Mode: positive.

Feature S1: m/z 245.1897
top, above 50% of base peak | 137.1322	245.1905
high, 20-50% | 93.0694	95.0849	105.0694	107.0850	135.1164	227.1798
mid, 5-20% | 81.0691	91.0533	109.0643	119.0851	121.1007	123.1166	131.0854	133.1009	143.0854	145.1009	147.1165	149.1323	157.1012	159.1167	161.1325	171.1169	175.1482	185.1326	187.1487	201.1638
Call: Ion formula C17H25O+; adduct and structure open. It comes off at 11.7 min.

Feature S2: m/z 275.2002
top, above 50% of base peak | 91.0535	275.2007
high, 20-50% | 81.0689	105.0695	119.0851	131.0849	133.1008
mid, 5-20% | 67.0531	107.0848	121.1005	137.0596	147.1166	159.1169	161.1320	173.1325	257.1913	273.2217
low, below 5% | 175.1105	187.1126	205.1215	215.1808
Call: Ion formula C18H27O2+; adduct and structure open. Class: Fatty Acyls. It comes off at 11.5 min.

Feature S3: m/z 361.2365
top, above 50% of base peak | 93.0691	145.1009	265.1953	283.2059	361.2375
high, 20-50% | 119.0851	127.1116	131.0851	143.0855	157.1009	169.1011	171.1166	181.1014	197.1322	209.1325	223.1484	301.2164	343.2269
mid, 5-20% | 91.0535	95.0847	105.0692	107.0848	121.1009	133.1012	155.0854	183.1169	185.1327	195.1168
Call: Ion formula C22H33O4+; adduct and structure open. It comes off at 11.5 min.

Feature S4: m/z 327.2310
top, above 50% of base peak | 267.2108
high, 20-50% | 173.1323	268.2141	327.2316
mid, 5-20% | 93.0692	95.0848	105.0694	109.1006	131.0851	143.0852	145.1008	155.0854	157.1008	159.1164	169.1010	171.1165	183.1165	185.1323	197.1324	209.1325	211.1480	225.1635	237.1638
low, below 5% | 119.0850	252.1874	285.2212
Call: Ion formula C22H31O2+; adduct and structure open. It comes off at 11.4 min.

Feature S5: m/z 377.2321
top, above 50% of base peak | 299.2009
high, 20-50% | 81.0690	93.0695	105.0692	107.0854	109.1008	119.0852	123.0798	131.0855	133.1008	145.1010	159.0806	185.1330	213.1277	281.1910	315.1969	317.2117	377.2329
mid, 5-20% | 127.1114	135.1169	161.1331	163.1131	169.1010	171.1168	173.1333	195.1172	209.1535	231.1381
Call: Ion formula C22H33O5+; adduct and structure open. It comes off at 11.6 min.

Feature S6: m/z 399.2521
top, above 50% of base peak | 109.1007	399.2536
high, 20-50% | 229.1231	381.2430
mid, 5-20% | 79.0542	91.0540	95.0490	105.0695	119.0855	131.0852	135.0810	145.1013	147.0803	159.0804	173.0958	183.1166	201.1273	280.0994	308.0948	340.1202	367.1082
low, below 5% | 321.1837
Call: Ion formula C25H35O4+; adduct and structure open. Class: Prenol lipids. It comes off at 11.7 min.

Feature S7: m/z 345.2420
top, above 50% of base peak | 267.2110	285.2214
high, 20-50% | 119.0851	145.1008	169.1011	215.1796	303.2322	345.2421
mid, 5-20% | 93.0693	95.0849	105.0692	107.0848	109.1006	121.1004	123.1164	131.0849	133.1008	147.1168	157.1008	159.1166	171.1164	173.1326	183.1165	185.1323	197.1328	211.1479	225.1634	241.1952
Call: Ion formula C22H33O3+; adduct and structure open. It comes off at 11.8 min.

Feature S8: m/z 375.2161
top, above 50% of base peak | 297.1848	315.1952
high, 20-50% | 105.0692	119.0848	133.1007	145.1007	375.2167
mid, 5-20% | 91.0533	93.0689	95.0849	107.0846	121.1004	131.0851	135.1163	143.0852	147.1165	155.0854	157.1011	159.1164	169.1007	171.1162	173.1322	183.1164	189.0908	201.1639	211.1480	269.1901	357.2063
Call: Ion formula C22H31O5+; adduct and structure open. It comes off at 11.8 min.

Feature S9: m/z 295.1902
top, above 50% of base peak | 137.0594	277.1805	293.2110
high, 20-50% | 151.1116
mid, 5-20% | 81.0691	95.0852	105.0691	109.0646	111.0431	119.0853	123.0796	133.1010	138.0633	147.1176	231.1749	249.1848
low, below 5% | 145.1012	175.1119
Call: Likely formula C17H26O4 ([M+H]+, ion C17H27O4+). It comes off at 11.7 min.

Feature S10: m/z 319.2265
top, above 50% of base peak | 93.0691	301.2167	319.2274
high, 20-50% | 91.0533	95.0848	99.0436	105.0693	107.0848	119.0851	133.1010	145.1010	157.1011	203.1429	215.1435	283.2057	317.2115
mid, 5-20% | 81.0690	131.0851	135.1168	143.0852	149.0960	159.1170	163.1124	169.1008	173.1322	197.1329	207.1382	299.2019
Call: Level 3: related to the [M+H]+ ion of pregnenolone, CC(=O)C1CCC2C3CC=C4CC(O)CCC4(C)C3CCC12C, with +O -CH2 (+1.9793 Da). Ion C20H31O3+, neutral C20H30O3. The formula is firmer than the structure. It comes off at 11.7 min.

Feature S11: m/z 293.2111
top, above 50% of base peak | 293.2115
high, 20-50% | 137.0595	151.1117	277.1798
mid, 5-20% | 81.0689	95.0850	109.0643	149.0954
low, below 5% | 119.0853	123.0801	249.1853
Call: Best ion formula, uncertain: C18H29O3+. It comes off at 11.7 min.

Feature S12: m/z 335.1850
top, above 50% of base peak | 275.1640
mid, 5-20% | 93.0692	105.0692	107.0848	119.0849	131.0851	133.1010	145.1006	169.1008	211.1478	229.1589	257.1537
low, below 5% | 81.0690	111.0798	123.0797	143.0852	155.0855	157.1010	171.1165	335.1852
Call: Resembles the [M+H]+ spectrum of a known compound (CC(=O)OCC(=CC(=O)O)CCC1C(C=O)=CCC2C(C)(C)CCCC12C, m/z 377.2323); the precursor differs by -C3H6. So [M+H]+ of C19H26O5. The scaffold is a hypothesis. It comes off at 11.8 min.

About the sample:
Organism: Dictyota pulchella
Acquired on: impact II
Preparation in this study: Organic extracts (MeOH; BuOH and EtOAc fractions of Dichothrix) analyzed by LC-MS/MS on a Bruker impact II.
Project: Sea Urchin Feeding studies
Accession: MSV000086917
